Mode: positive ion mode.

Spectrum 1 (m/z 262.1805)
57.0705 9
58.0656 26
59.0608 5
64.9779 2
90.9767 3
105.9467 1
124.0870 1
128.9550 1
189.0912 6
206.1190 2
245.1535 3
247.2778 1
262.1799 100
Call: The ion is C16H24NO2+. Observed at 7.1 min.
Assigned peaks: 57.0705 = C4H9+ | 58.0656 = C3H8N+ | 189.0912 = C12H13O2+ loss of C4H11N | 245.1535 = C16H21O2+ loss of NH3 | 262.1799 = C16H24NO2+ precursor

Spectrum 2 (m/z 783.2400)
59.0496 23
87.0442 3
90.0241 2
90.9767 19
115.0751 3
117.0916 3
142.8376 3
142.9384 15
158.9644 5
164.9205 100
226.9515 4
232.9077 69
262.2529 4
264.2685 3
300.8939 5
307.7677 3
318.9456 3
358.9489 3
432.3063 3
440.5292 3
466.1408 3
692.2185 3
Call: No confident match or formula. Observed at 7.4 min.

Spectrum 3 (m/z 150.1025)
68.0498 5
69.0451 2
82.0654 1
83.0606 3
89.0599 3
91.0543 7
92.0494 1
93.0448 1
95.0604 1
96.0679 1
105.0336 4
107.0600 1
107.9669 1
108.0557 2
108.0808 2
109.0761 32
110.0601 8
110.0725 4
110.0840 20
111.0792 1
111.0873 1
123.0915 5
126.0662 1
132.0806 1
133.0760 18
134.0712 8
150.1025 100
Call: The ion is C8H12N3+. Observed at 7.6 min.
Assigned peaks: 68.0498 = C4H6N+ loss of C4H6N2 | 69.0451 = C3H5N2+ loss of C5H7N | 83.0606 = C4H7N2+ loss of C4H5N | 91.0543 = C7H7+ loss of CH5N3 | 108.0557 = C5H6N3+ loss of C3H6 | 108.0808 = C7H10N+ loss of CH2N2 | 109.0761 = C6H9N2+ loss of C2H3N | 123.0915 = C7H11N2+ loss of HCN | 133.0760 = C8H9N2+ loss of NH3 | 134.0712 = C7H8N3+ loss of CH4 | 150.1025 = C8H12N3+ precursor

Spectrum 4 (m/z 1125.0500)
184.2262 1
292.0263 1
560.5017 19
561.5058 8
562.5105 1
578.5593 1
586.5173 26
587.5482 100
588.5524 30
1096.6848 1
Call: No annotation. Observed at 7.0 min.

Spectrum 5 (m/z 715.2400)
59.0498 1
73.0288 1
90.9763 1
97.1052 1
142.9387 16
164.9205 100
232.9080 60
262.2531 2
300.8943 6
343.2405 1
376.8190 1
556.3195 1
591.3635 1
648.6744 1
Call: Not annotated. Observed at 7.6 min.

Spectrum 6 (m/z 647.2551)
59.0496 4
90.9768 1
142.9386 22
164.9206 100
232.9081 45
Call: Not annotated. Observed at 7.6 min.

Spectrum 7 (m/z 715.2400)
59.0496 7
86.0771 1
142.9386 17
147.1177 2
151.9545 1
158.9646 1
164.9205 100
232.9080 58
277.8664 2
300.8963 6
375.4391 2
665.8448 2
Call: Not annotated. Observed at 7.4 min.

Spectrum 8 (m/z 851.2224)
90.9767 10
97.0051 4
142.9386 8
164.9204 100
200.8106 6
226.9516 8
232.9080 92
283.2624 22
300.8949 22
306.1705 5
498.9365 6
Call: No confident match or formula. Observed at 7.6 min.

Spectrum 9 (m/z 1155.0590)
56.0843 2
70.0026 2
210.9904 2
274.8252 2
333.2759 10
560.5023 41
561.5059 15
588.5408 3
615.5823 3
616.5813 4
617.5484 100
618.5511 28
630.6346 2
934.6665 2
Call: Unknown. Observed at 7.0 min.

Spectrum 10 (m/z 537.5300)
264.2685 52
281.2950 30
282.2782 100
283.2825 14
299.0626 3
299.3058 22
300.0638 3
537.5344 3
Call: Not annotated. Observed at 7.3 min.

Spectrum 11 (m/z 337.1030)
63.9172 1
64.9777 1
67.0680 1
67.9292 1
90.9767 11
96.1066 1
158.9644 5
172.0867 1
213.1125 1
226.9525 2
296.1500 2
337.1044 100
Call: Unknown. Observed at 7.1 min.

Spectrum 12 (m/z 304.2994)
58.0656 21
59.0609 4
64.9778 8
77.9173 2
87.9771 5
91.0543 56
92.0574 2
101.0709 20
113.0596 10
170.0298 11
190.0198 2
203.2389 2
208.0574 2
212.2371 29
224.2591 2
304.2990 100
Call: Benzododecinium, CCCCCCCCCCCC[N+](C)(C)Cc1ccccc1 or a close isomer (C21H38N, [M]+). Likely class: Benzene and substituted derivatives. Observed at 7.5 min.
Assigned peaks: 58.0656 = C3H8N+ | 91.0543 = C7H7+ | 212.2371 = C14H30N+ loss of C7H8 | 304.2990 = C21H38N+ precursor
Chance of each structure for C21H38N [M]+: Benzododecinium, CCCCCCCCCCCC[N+](C)(C)Cc1ccccc1: 95% | other: 5%

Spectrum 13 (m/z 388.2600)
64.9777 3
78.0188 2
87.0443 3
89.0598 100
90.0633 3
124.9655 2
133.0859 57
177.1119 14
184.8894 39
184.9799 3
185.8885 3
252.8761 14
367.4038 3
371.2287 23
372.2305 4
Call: Unknown. Observed at 7.2 min.

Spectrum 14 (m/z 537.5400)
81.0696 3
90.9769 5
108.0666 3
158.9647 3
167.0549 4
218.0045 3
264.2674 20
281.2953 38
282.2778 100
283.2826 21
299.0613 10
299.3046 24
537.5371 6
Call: No confident match or formula. Observed at 7.6 min.

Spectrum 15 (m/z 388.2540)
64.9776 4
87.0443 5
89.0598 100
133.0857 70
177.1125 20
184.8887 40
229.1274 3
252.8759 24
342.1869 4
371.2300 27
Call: [M+NH4]+ of C16H34O9: Octaethylene glycol, OCCOCCOCCOCCOCCOCCOCCOCCO. Likely class: Organooxygen compounds. Observed at 7.6 min.
Assigned peaks: 87.0443 = C4H7O2+ | 89.0598 = C4H9O2+ from *CCOCCO | 133.0857 = C6H13O3+ from *CCOCCOCCO | 177.1125 = C8H17O4+ from *CCOCCOCCOCCO | 371.2300 = C16H35O9+ loss of NH3
Chance of each structure for C16H34O9 [M+NH4]+: Octaethylene glycol, OCCOCCOCCOCCOCCOCCOCCOCCO: 91% | other: 9%

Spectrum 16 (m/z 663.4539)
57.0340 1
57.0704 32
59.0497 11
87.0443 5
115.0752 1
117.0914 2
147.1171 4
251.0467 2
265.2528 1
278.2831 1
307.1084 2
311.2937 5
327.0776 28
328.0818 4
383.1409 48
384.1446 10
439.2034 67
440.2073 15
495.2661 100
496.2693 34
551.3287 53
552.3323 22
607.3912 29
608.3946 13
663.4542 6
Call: [M+H]+ of Tris(2,4-di-tert-butylphenyl)phosphate (C42H63O4P); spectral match. CC(C)(C)c1ccc(OP(=O)(Oc2ccc(C(C)(C)C)cc2C(C)(C)C)Oc2ccc(C(C)(C)C)cc2C(C)(C)C)c(C(C)(C)C)c1. Observed at 7.2 min.
Assigned peaks: 327.0776 = C18H16O4P+ | 383.1409 = C22H24O4P+ | 439.2034 = C26H32O4P+ | 495.2661 = C30H40O4P+ | 551.3287 = C34H48O4P+ | 607.3912 = C38H56O4P+ loss of C4H8 | 663.4542 = C42H64O4P+ precursor

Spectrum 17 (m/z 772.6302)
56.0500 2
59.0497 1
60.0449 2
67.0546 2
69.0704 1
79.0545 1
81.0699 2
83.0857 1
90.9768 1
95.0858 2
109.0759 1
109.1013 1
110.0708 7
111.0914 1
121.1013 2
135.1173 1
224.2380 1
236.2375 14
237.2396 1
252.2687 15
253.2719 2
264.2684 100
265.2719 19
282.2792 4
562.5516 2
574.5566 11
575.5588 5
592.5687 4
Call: C44H86NO9+; most likely C44H85NO9 as [M+H]+. No structure assigned. Likely class: Fatty Acyls. Observed at 7.2 min.
Assigned peaks: 236.2375 = C16H30N+ | 252.2687 = C17H34N+ | 264.2684 = C18H34N+ | 282.2792 = C18H36NO+ | 574.5566 = C38H72NO2+ | 592.5687 = C38H74NO3+

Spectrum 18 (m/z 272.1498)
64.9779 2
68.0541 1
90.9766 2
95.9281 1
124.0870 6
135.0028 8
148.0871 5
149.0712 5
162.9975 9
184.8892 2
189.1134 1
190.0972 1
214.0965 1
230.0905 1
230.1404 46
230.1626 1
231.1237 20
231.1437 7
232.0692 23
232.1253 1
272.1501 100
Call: Unassigned. Observed at 7.2 min.

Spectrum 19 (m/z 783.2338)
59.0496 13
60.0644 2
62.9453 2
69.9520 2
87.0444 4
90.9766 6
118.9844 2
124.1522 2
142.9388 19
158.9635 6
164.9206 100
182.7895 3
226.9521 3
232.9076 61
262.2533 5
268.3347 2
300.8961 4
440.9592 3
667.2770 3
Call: Unassigned. Observed at 7.6 min.

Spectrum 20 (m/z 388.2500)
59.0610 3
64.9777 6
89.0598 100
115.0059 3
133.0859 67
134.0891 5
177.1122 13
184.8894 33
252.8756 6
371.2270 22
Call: Unassigned. Observed at 7.5 min.

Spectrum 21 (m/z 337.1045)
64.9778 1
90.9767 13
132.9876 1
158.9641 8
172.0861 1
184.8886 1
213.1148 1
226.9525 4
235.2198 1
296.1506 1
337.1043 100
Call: No confident match or formula. Observed at 7.2 min.

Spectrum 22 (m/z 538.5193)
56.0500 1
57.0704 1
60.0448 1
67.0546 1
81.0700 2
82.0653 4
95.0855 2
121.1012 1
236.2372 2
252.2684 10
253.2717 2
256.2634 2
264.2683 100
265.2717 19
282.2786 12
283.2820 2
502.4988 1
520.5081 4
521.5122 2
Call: Cer 18:1;O2/16:0, C34H67NO3, [M+H]+; ceramide by its class-specific fragments. Observed at 7.1 min.
Assigned peaks: 252.2684 = C17H34N+ | 264.2683 = C18H34N+ | 282.2786 = C18H36NO+ | 520.5081 = C34H66NO2+ loss of H2O

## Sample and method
Organism or sample type: Homo sapiens
Mass spectrometer: Q Exactive
Study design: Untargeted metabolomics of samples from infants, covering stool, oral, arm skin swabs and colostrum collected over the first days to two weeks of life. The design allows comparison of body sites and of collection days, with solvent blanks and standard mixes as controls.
Extract: ethanol-water (9:1)
Material: feces
Method: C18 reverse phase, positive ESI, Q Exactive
Time: day 4
Keywords: SEED, untargeted metabolomics, fecal
